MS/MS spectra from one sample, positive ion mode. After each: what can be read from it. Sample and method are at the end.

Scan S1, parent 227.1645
> 109.1014/999 "C8H13+"
> 127.1117/255 "C8H15O+"
> 149.1325/235 "C11H17+"
> 191.1428/184 "C13H19O+"
> 133.1011/174 "C10H13+"
> 121.1013/117 "C9H13+"
> 209.1534/115 "C13H21O2+"
> 173.1324/102 "C13H17+"
> 107.0858/83 "C8H11+"
> 71.0491/77 "C4H7O+"
> 85.0649/60 "C5H9O+"
> 93.0701/58 "C7H9+"
> 151.1118/48 "C10H15O+"
> 83.0492/40 "C5H7O+"
Interpretation: Ion C13H23O3+, likely [M+H]+ of C13H22O3; structure open. Retention 5.1 min.

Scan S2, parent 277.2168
> 277.2161/999 "precursor"
> 171.1379/865 "C10H19O2+"
> 157.0495/747
> 125.0961/589 "C8H13O+"
> 95.0858/388 "C7H11+"
> 107.0858/384 "C8H11+"
> 109.1015/331 "C8H13+"
> 93.0701/323 "C7H9+"
> 121.1014/321 "C9H13+"
> 135.1167/285 "C10H15+"
> 259.2055/280 "C18H27O+"
> 133.1012/274 "C10H13+"
> 149.1324/274 "C11H17+"
> 81.0700/272 "C6H9+"
Interpretation: Composition C18H29O2+; not identified further. May be an in-source fragment. Retention 5.2 min.

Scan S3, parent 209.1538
> 109.1014/999 "C8H13+"
> 149.1324/117 "C11H17+"
> 191.1427/107 "C13H19O+"
> 127.1117/87 "C8H15O+"
> 121.1012/56 "C9H13+"
> 209.1533/54 "precursor"
> 67.0542/50 "C5H7+"
> 107.0858/47 "C8H11+"
> 69.0698/47 "C5H9+"
> 173.1323/45 "C13H17+"
> 151.1117/44 "C10H15O+"
Interpretation: Composition C13H21O2+; not identified further. Retention 5.1 min.

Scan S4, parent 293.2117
> 123.0806/999 "C8H11O+"
> 293.2114/879 "precursor"
> 107.0858/861 "C8H11+"
> 275.2008/837 "C18H27O2+"
> 71.0492/649 "C4H7O+"
> 165.1274/604 "C11H17O+"
> 109.1014/599 "C8H13+"
> 121.1013/593 "C9H13+"
> 95.0858/559 "C7H11+"
> 101.0601/543 "C5H9O2+"
> 175.1481/530 "C13H19+"
> 105.0701/529 "C8H9+"
> 127.1118/519 "C8H15O+"
> 125.0961/491 "C8H13O+"
Interpretation: Composition C18H29O3+; not identified further. Class: Fatty Acyls. Retention 5.1 min.

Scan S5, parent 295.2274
> 125.0961/999 "C8H13O+"
> 109.1014/609 "C8H13+"
> 277.2164/569 "C18H29O2+"
> 95.0857/525 "C7H11+"
> 295.2271/485 "precursor"
> 81.0700/440 "C6H9+"
> 123.1169/430 "C9H15+"
> 121.1013/406 "C9H13+"
> 133.1011/402 "C10H13+"
> 107.0858/396 "C8H11+"
> 93.0701/393 "C7H9+"
> 123.0805/317 "C8H11O+"
> 173.1326/316
> 85.0649/284 "C5H9O+"
Interpretation: Composition C18H31O3+; not identified further. Retention 5.1 min.

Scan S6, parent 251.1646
> 251.1643/999 "precursor"
> 59.0493/671 "C3H7O+"
> 85.0649/273 "C5H9O+"
> 123.0805/263 "C8H11O+"
> 95.0858/218 "C7H11+"
> 107.0857/215 "C8H11+"
> 233.1536/211 "C15H21O2+"
> 109.1013/173 "C8H13+"
> 117.0911/168 "C6H13O2+"
> 113.0599/146 "C6H9O2+"
> 121.1014/141 "C9H13+"
> 133.1010/135 "C10H13+"
> 111.0443/122 "C6H7O2+"
> 175.1115/120 "C12H15O+"
Interpretation: Ion C15H23O3+, likely [M+H]+ of C15H22O3; structure open. Retention 5.0 min.

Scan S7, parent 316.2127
> 281.1747/999 "C16H25O4+"
> 263.1643/678 "C16H23O3+"
> 221.1537/667 "C14H21O2+"
> 107.0494/485 "C7H7O+"
> 299.1859/252 "C16H27O5+"
> 111.0443/210 "C6H7O2+"
> 113.0599/202 "C6H9O2+"
> 111.0807/200 "C7H11O+"
> 245.1535/184 "C16H21O2+"
> 155.1067/174 "C9H15O2+"
> 235.1703/164 "C15H23O2+"
> 183.1378/157 "C11H19O2+"
> 217.1589/156 "C15H21O+"
> 171.1017/149 "C9H15O3+"
Interpretation: Composition C16H30NO5+; not identified further. Retention 5.2 min.

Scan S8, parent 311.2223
> 293.2109/999 "C18H29O3+"
> 125.0961/989 "C8H13O+"
> 123.0806/958 "C8H11O+"
> 107.0859/839 "C8H11+"
> 275.2008/765 "C18H27O2+"
> 109.1014/740 "C8H13+"
> 95.0858/647 "C7H11+"
> 121.1013/579 "C9H13+"
> 85.0649/560 "C5H9O+"
> 71.0492/559 "C4H7O+"
> 127.1117/524 "C8H15O+"
> 193.1589/524 "C13H21O+"
> 81.0699/494 "C6H9+"
> 137.0960/447 "C9H13O+"
Interpretation: Composition C18H31O4+; not identified further. Retention 5.1 min.

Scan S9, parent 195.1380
> 137.0960/999 "C9H13O+"
> 121.1013/594 "C9H13+"
> 195.1378/537 "precursor"
> 177.1272/292 "C12H17O+"
> 149.1325/199 "C11H17+"
> 119.0857/134 "C9H11+"
> 109.9589/134
> 111.0806/129 "C7H11O+"
> 135.1167/122 "C10H15+"
> 85.0649/115 "C5H9O+"
> 107.0858/92 "C8H11+"
> 109.1014/89 "C8H13+"
> 93.0701/74 "C7H9+"
> 159.1168/54 "C12H15+"
Interpretation: Composition C12H19O2+; not identified further. Retention 5.2 min.

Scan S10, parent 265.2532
> 109.1014/999 "C8H13+"
> 95.0858/947 "C7H11+"
> 265.2526/878 "precursor"
> 123.1169/837 "C9H15+"
> 69.0699/819 "C5H9+"
> 81.0700/790 "C6H9+"
> 137.1324/698 "C10H17+"
> 247.2421/526 "C18H31+"
> 83.0856/422 "C6H11+"
> 182.9022/395
> 71.0491/341 "C4H7O+"
> 97.1015/328 "C7H13+"
> 135.1168/326 "C10H15+"
> 121.1013/290 "C9H13+"
Interpretation: Composition C18H33O+; not identified further. Retention 5.1 min.

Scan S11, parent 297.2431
> 95.0858/999 "C7H11+"
> 81.0700/870 "C6H9+"
> 109.1014/849 "C8H13+"
> 121.1013/701 "C9H13+"
> 279.2315/691 "C18H31O2+"
> 123.1169/664 "C9H15+"
> 243.2109/612 "C18H27+"
> 107.0859/563 "C8H11+"
> 127.0752/521 "C7H11O2+"
> 261.2215/466 "C18H29O+"
> 135.1167/463 "C10H15+"
> 137.1325/462 "C10H17+"
> 111.0443/435 "C6H7O2+"
> 85.0649/424 "C5H9O+"
Interpretation: Composition C18H33O3+; not identified further. Retention 5.0 min.

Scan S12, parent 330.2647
> 74.0965/999
> 125.0962/505 "C8H13O+"
> 277.2177/142 "C18H29O2+"
> 295.2283/134 "C18H31O3+"
> 85.0649/112 "C5H9O+"
> 137.0961/94 "C9H13O+"
> 111.0442/88 "C6H7O2+"
> 97.0651/79 "C6H9O+"
> 113.0600/73 "C6H9O2+"
> 69.0335/67 "C4H5O+"
> 259.2052/65 "C18H27O+"
> 107.0858/59 "C8H11+"
> 71.0491/55 "C4H7O+"
> 99.0809/51 "C6H11O+"
Interpretation: Composition C18H36NO4+; not identified further. Retention 5.2 min.

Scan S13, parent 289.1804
> 289.1801/999 "precursor"
> 271.1695/478 "C18H23O2+"
> 259.1697/413 "C17H23O2+"
> 95.0858/239 "C7H11+"
> 241.1588/239 "C17H21O+"
> 99.0443/229 "C5H7O2+"
> 187.1117/226 "C13H15O+"
> 145.1013/211 "C11H13+"
> 175.1116/205 "C12H15O+"
> 81.0701/198 "C6H9+"
> 226.1803/185
> 109.1015/172 "C8H13+"
> 159.1167/164 "C12H15+"
> 109.0651/159 "C7H9O+"
Interpretation: Composition C18H25O3+; not identified further. Retention 5.2 min.

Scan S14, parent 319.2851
> 109.1014/999 "C8H13+"
> 95.0858/911 "C7H11+"
> 123.1169/898 "C9H15+"
> 265.2527/857 "C18H33O+"
> 81.0700/793 "C6H9+"
> 69.0699/670 "C5H9+"
> 137.1324/565 "C10H17+"
> 247.2421/477 "C18H31+"
> 83.0856/433 "C6H11+"
> 283.2631/401 "C18H35O2+"
> 121.1012/352 "C9H13+"
> 135.1167/352 "C10H15+"
> 71.0492/350 "C4H7O+"
> 191.1794/339
Interpretation: Ion C18H39O4+, likely [M+H]+ of C18H38O4; structure open. Retention 5.1 min.

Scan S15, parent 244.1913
> 226.1803/999 "C13H24NO2+"
> 180.1744/203 "C12H22N+"
> 163.1481/118 "C12H19+"
> 81.0700/83 "C6H9+"
> 83.0856/67 "C6H11+"
> 107.0859/65 "C8H11+"
> 109.1015/64 "C8H13+"
> 95.0857/63 "C7H11+"
> 209.1540/62 "C13H21O2+"
> 121.1012/61 "C9H13+"
> 181.1587/57 "C12H21O+"
> 97.1014/47 "C7H13+"
> 198.1852/47 "C12H24NO+"
> 191.1430/44 "C13H19O+"
Interpretation: Ion C13H26NO3+, likely [M+H]+ of C13H25NO3; structure open. Retention 5.2 min.
Chance of each structure for C13H25NO3 [M+H]+: 13-amino-13-oxotridecanoic acid, NC(=O)CCCCCCCCCCCC(=O)O (in silico) 21%; other 79%

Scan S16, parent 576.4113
> 89.0599/999 "C4H9O2+"
> 133.0859/685 "C6H13O3+"
> 57.0701/513 "C4H9+"
> 277.2162/393 "C18H29O2+"
> 559.3843/308 "C30H55O9+"
> 121.0650/265 "C8H9O+"
> 233.1899/247 "C16H25O+"
> 165.0911/214 "C10H13O2+"
> 177.1122/189 "C8H17O4+"
> 447.2583/177 "C22H39O9+"
> 87.0443/171 "C4H7O2+"
> 74.0965/152
> 130.1591/148
> 147.0805/132 "C10H11O+"
Interpretation: Composition C30H58NO9+; not identified further. Retention 5.1 min.

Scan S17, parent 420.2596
> 74.0965/999
> 99.0444/403 "C5H7O2+"
> 97.0651/387 "C6H9O+"
> 130.1591/301
> 123.0806/210 "C8H11O+"
> 113.0598/154 "C6H9O2+"
> 101.0600/153 "C5H9O2+"
> 109.0651/147 "C7H9O+"
> 89.0600/124 "C4H9O2+"
> 115.0760/116 "C6H11O2+"
> 71.0856/111 "C5H11+"
> 111.0806/110 "C7H11O+"
> 99.0807/97 "C6H11O+"
> 95.0855/95 "C7H11+"
Interpretation: Composition C20H38NO8+; not identified further. Retention 5.1 min.

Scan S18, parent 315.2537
> 109.1014/999 "C8H13+"
> 81.0700/978 "C6H9+"
> 95.0858/886 "C7H11+"
> 127.0753/855
> 137.1324/611 "C10H17+"
> 243.2106/588 "C18H27+"
> 121.1012/574 "C9H13+"
> 123.1170/530 "C9H15+"
> 107.0858/519 "C8H11+"
> 279.2319/506 "C18H31O2+"
> 93.0702/490 "C7H9+"
> 135.1167/449 "C10H15+"
> 261.2219/414 "C18H29O+"
> 99.0807/410 "C6H11O+"
Interpretation: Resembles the [M+H]+ spectrum of FA 18:2;O (m/z 297.2424); the precursor differs by +H2O. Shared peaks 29, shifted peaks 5. That gives C18H35O4+. Treat the relationship as a lead only. Retention 5.1 min.

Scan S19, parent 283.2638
> 109.1014/999 "C8H13+"
> 123.1169/897 "C9H15+"
> 95.0857/853 "C7H11+"
> 69.0699/818 "C5H9+"
> 81.0700/685 "C6H9+"
> 265.2524/662 "C18H33O+"
> 119.0493/633
> 71.0491/447 "C4H7O+"
> 83.0856/444 "C6H11+"
> 247.2420/414 "C18H31+"
> 137.1323/413 "C10H17+"
> 179.1792/353 "C13H23+"
> 97.1014/312 "C7H13+"
> 135.1167/310 "C10H15+"
Interpretation: Composition C18H35O2+; not identified further. Retention 5.1 min.

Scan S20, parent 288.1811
> 111.0807/999 "C7H11O+"
> 99.0443/659 "C5H7O2+"
> 97.0651/574 "C6H9O+"
> 101.0601/452 "C5H9O2+"
> 123.0804/364 "C8H11O+"
> 113.0599/302 "C6H9O2+"
> 243.1703/273
> 140.1431/244
> 93.0703/221 "C7H9+"
> 125.0962/214 "C8H13O+"
> 153.0909/202 "C9H13O2+"
> 193.1221/201 "C12H17O2+"
> 71.0492/182 "C4H7O+"
> 95.0857/173 "C7H11+"
Interpretation: Composition C14H26NO5+; not identified further. Retention 5.0 min.

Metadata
Species named by the depositors: Cyanobacteria
Instrument: Q Exactive
Preparation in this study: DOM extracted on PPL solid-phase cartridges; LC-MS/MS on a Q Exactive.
Study design: Non-targeted LC-MS/MS of dissolved organic matter (DOM) extracted with PPL solid phase from cyanobacteria samples.
Material: dissolved organic matter PPL extract
Extract: PPL solid phase extraction
Study: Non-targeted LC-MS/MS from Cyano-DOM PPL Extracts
